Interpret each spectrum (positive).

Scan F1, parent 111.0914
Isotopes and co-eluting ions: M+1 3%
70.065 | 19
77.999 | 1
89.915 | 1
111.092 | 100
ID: The ion is C6H11N2+. (p = 0.99). RT 2 s. Collision energy 50.

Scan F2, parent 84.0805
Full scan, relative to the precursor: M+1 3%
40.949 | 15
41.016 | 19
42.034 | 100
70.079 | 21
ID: The ion is C5H10N+. (p = 1.00). RT 3 s. Collision energy 50.
Ranked candidates for C5H9N [M+H]+: Pentanenitrile, CCCCC#N (0.30); not listed (0.70)

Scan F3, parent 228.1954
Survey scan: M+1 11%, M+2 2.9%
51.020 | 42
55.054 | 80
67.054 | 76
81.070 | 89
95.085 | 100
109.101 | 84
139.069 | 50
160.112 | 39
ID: Peaks explained: 109.101 C8H13+, 95.085 C7H11+, 81.070 C6H9+. The ion is C13H26NO2+. (p = 1.00). RT 13 s. Collision energy 50.

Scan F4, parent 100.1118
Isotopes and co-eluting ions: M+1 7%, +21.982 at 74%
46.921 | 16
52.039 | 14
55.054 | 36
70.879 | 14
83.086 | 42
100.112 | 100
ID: Main product ions: 83.086 C6H11+, 55.054 C4H7+. The ion is C6H14N+. Likely class: Organonitrogen compounds. (p = 1.00). RT 14 s. Collision energy 50.

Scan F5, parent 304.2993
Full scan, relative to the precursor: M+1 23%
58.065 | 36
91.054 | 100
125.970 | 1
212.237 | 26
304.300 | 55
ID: Peaks explained: 212.237 C14H30N+, 91.054 C7H7+, 58.065 C3H8N+. Benzododecinium, CCCCCCCCCCCC[N+](C)(C)Cc1ccccc1 or a close isomer (C21H38N, [M]+). Likely class: Benzene and substituted derivatives. (p = 0.97). RT 16 s. Collision energy 50.
Ranked candidates for C21H38N [M]+: Benzododecinium, CCCCCCCCCCCC[N+](C)(C)Cc1ccccc1 (0.97); not listed (0.03)

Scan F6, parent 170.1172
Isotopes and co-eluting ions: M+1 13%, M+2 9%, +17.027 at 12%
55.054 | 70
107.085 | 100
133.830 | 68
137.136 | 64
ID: Assigned ions: 107.085 C8H11+, 55.054 C4H7+. The ion is C9H16NO2+. (p = 0.99). RT 19 s. Collision energy 50.

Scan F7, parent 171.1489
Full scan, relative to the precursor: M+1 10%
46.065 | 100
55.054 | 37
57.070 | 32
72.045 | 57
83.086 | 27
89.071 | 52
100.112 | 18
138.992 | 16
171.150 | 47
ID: Fragment formulas: 72.045 C3H6NO+, 46.065 C2H8N+. 3-Cyclohexyl-1,1-dimethylurea, CN(C)C(=O)NC1CCCCC1; C9H18N2O, [M+H]+. No standard was run. Likely class: Organic carbonic acids and derivatives. (p = 0.91). RT 25 s. Collision energy 50.
Ranked candidates for C9H18N2O [M+H]+: 3-Cyclohexyl-1,1-dimethylurea, CN(C)C(=O)NC1CCCCC1 (0.91); not listed (0.09)

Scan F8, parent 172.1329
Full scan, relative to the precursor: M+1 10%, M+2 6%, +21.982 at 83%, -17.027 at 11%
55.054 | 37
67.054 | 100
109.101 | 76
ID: The ion is C9H18NO2+. (p = 1.00). RT 31 s. Collision energy 50.

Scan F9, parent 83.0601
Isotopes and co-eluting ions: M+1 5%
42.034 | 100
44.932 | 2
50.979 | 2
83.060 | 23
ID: The ion is C4H7N2+. (p = 0.98). RT 35 s. Collision energy 50.

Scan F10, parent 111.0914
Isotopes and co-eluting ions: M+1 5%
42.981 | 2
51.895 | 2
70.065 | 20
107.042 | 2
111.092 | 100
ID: The ion is C6H11N2+. (p = 0.99). RT 40 s. Collision energy 50.

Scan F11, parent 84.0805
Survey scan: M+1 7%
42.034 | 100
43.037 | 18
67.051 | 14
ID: The ion is C5H10N+. May be an in-source fragment. (p = 0.97). RT 42 s. Collision energy 50.

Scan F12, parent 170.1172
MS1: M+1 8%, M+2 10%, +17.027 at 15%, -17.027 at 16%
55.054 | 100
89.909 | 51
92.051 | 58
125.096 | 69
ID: The ion is C9H16NO2+. (p = 0.99). RT 43 s. Collision energy 50.

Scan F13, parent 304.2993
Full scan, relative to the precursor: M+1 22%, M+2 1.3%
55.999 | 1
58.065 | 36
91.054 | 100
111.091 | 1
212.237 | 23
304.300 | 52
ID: Fragments: 212.237 C14H30N+, 91.054 C7H7+, 58.065 C3H8N+. The ion is C21H38N+. Likely class: Benzene and substituted derivatives. (p = 1.00). RT 48 s. Collision energy 50.

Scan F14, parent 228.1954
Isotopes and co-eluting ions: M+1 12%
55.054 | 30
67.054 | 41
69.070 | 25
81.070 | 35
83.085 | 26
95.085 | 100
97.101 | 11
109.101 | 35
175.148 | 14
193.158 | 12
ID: Peaks explained: 109.101 C8H13+, 95.085 C7H11+, 67.054 C5H7+. The ion is C13H26NO2+. (p = 1.00). RT 48 s. Collision energy 50.

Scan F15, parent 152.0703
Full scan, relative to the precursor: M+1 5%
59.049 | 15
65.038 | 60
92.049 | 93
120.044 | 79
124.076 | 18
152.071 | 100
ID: Fragments: 124.076 C7H10NO+, 120.044 C7H6NO+, 92.049 C6H6N+, 65.038 C5H5+. The ion is C8H10NO2+. (p = 1.00). RT 51 s. Collision energy 50.

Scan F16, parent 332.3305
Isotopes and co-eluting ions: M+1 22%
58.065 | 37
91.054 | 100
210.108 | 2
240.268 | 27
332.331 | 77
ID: Peaks explained: 240.268 C16H34N+, 91.054 C7H7+, 58.065 C3H8N+. Benzyl-dimethyl-tetradecylammonium, CCCCCCCCCCCCCC[N+](C)(C)Cc1ccccc1 or a close isomer (C23H42N, [M]+). Likely class: Benzene and substituted derivatives. (p = 0.97). RT 53 s. Collision energy 50.
Ranked candidates for C23H42N [M]+: Benzyl-dimethyl-tetradecylammonium, CCCCCCCCCCCCCC[N+](C)(C)Cc1ccccc1 (0.97); not listed (0.03)

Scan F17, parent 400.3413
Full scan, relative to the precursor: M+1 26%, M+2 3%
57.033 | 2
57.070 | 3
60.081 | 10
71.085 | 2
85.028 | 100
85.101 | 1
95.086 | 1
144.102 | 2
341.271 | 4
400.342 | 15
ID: Peaks explained: 85.028 C4H5O2+, 60.081 C3H10N+. The ion is C23H46NO4+. Likely class: Fatty Acyls. (p = 1.00). RT 53 s. Collision energy 50.

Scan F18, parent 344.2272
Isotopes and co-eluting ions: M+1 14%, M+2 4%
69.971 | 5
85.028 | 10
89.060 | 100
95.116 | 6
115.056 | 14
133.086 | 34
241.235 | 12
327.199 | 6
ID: Fragment formulas: 133.086 C6H13O3+, 89.060 C4H9O2+. heptaethylene glycol, OCCOCCOCCOCCOCCOCCOCCO; C14H30O8, [M+NH4]+. No standard was run. Likely class: Organooxygen compounds. (p = 0.91). RT 57 s. Collision energy 50.
Ranked candidates for C14H30O8 [M+NH4]+: heptaethylene glycol, OCCOCCOCCOCCOCCOCCOCCO (0.91); not listed (0.09)

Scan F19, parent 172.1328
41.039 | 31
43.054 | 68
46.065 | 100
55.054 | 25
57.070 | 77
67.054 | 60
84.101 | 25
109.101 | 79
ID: Main product ions: 109.101 C8H13+, 67.054 C5H7+, 57.070 C4H9+, 46.065 C2H8N+, 43.054 C3H7+, 41.039 C3H5+. Likely formula C9H17NO2 ([M+H]+, ion C9H18NO2+). (p = 0.98). RT 57 s. Collision energy 50.
Ranked candidates for C9H17NO2 [M+H]+: gabapentin, NCC1(CC(=O)O)CCCCC1 (0.09); NC(CC1CCCCC1)C(=O)O (0.04); 5-butylpyrrolidine-2-carboxylic acid, CCCCC1CCC(C(=O)O)N1 (0.03); not listed (0.84)

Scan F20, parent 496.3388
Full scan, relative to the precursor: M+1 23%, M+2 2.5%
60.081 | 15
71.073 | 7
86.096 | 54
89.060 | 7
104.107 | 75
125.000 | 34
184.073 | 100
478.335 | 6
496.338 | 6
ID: Main product ions: 184.073 C5H15NO4P+, 104.107 C5H14NO+, 86.096 C5H12N+. Fragments are those of a lysophosphatidylcholine. Mass fits LPC 16:0, C24H50NO7P, as [M+H]+. The spectrum gives chain length, not branching or attachment site. RT 57 s. Collision energy 50.

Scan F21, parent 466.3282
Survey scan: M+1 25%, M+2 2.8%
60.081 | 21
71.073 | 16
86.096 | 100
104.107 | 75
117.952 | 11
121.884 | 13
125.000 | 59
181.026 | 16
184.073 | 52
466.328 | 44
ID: Fragment formulas: 184.073 C5H15NO4P+, 125.000 C2H6O4P+, 104.107 C5H14NO+, 86.096 C5H12N+. [M+H]+ of LPC O-15:1, C23H48NO6P. (p = 0.98). RT 58 s. Collision energy 50.

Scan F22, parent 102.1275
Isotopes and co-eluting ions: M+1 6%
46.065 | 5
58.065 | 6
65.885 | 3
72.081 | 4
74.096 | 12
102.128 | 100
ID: Fragment formulas: 74.096 C4H12N+, 58.065 C3H8N+. Likely formula C6H15N ([M+H]+, ion C6H16N+). Likely class: Organonitrogen compounds. (p = 0.88). RT 59 s. Collision energy 50.
Ranked candidates for C6H15N [M+H]+: Triethylamine, CCN(CC)CC (0.41); hexylamine, CCCCCCN (0.28); 2-hexanamine, CCCCC(C)N (0.04); not listed (0.27)

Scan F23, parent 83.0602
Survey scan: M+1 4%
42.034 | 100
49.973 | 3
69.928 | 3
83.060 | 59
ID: The ion is C4H7N2+. (p = 0.99). RT 60 s. Collision energy 50.

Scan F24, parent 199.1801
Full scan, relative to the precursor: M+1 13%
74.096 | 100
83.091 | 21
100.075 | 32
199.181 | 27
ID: Fragment formulas: 100.075 C5H10NO+, 74.096 C4H12N+. Likely formula C11H22N2O ([M+H]+, ion C11H23N2O+). Likely class: Organic carbonic acids and derivatives. (p = 0.92). RT 65 s. Collision energy 50.
Ranked candidates for C11H22N2O [M+H]+: 3-cyclohexyl-1,1-diethylurea, CCN(CC)C(=O)NC1CCCCC1 (0.40); not listed (0.60)

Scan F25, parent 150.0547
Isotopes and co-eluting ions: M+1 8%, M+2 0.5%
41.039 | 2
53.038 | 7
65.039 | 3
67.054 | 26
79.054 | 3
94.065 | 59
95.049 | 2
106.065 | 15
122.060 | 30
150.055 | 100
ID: Main product ions: 122.060 C7H8NO+, 94.065 C6H8N+, 67.054 C5H7+. The ion is C8H8NO2+. Likely class: Pyridines and derivatives. (p = 1.00). RT 68 s. Collision energy 50.

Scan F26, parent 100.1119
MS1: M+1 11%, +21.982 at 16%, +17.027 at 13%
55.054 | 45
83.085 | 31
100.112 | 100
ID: The ion is C6H14N+. (p = 1.00). RT 73 s. Collision energy 50.

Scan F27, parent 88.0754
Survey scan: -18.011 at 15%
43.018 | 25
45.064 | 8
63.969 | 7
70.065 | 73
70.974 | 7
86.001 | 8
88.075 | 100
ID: Fragments: 70.065 C4H8N+, 43.018 C2H3O+. Likely formula C4H9NO ([M+H]+, ion C4H10NO+). (p = 0.97). RT 79 s. Collision energy 50.
Ranked candidates for C4H9NO [M+H]+: 2-(1-Aziridinyl)ethanol, OCCN1CC1 (0.16); 3-aminobut-3-en-2-ol, C=C(N)C(C)O (0.06); (1-methylaziridin-2-yl)methanol, CN1CC1CO (0.04); not listed (0.74)

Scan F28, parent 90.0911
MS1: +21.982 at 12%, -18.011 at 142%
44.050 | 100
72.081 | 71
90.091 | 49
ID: Peaks explained: 72.081 C4H10N+, 44.050 C2H6N+. Likely formula C4H11NO ([M+H]+, ion C4H12NO+). (p = 0.99). RT 80 s. Collision energy 50.
Ranked candidates for C4H11NO [M+H]+: Dimethylethanolamine, CN(C)CCO (0.33); 2-(ethylamino)ethanol, CCNCCO (0.27); not listed (0.40)

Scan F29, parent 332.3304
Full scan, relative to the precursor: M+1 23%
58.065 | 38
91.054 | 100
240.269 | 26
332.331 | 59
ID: Fragment formulas: 240.269 C16H34N+, 91.054 C7H7+, 58.065 C3H8N+. Benzyl-dimethyl-tetradecylammonium, CCCCCCCCCCCCCC[N+](C)(C)Cc1ccccc1 or a close isomer (C23H42N, [M]+). Likely class: Benzene and substituted derivatives. (p = 0.97). RT 81 s. Collision energy 50.
Ranked candidates for C23H42N [M]+: Benzyl-dimethyl-tetradecylammonium, CCCCCCCCCCCCCC[N+](C)(C)Cc1ccccc1 (0.97); not listed (0.03)

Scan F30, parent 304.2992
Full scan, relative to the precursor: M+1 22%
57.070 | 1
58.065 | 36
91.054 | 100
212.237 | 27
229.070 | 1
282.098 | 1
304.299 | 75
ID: Assigned ions: 91.054 C7H7+, 58.065 C3H8N+. The ion is C21H38N+. (p = 1.00). RT 82 s. Collision energy 50.

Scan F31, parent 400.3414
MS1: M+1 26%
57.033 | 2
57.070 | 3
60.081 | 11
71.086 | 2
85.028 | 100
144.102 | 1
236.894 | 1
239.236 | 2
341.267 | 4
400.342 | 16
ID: Fragments: 85.028 C4H5O2+, 60.081 C3H10N+. The ion is C23H46NO4+. Likely class: Fatty Acyls. (p = 1.00). RT 84 s. Collision energy 50.

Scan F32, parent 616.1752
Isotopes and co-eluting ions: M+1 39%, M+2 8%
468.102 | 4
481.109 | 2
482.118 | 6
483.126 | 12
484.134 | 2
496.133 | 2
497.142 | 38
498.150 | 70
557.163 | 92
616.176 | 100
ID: Not annotated. RT 92 s. Collision energy 50.

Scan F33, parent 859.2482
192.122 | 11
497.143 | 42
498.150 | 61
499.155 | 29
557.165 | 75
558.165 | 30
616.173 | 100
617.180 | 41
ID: Not annotated. RT 95 s. Collision energy 50.

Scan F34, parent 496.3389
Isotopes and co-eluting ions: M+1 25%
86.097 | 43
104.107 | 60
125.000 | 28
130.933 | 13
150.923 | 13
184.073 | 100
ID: Assigned ions: 184.073 C5H15NO4P+, 104.107 C5H14NO+. Lipid: LPC 16:0 (C24H50NO7P, [M+H]+). Branching and the place of the chain on the backbone are not determined. RT 95 s. Collision energy 50.

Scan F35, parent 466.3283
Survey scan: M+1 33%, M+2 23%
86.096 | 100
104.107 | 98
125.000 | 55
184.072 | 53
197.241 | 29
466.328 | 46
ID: Fragment formulas: 184.072 C5H15NO4P+, 125.000 C2H6O4P+, 104.107 C5H14NO+, 86.096 C5H12N+. Likely formula C23H48NO6P ([M+H]+, ion C23H49NO6P+). Likely class: Glycerophospholipids. (p = 0.90). RT 96 s. Collision energy 50.

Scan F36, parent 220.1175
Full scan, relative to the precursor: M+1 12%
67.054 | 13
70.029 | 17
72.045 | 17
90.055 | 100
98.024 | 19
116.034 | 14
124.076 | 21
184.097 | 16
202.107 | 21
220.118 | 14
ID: Fragments: 202.107 C9H16NO4+, 124.076 C7H10NO+, 98.024 C4H4NO2+, 90.055 C3H8NO2+, 72.045 C3H6NO+, 70.029 C3H4NO+. Level 2: pantothenic acid | C9H17NO5 | [M+H]+ | O=C(NCCC(=O)O)C(O)C(C)(C)CO. (Organic oxygen compounds / Organooxygen compounds). RT 101 s. Collision energy 50.

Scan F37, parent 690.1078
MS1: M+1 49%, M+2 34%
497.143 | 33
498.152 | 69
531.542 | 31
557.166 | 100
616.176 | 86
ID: No confident match or formula. RT 106 s. Collision energy 50.

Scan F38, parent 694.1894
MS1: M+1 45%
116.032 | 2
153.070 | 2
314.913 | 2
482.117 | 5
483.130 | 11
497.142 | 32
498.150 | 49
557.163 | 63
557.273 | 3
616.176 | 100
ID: Unknown. RT 108 s. Collision energy 50.

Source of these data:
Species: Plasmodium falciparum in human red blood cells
Instrument: Thermo Orbitrap Exploris 240
This injection: material: red blood cells; strain: PfD7-GFP; dose: 41 µM; health: infected; time: 12 h; chromatography: HILIC; Atlantis Premier BEH Z-HILIC (100 x 2.1mm, 1.7um)
Study: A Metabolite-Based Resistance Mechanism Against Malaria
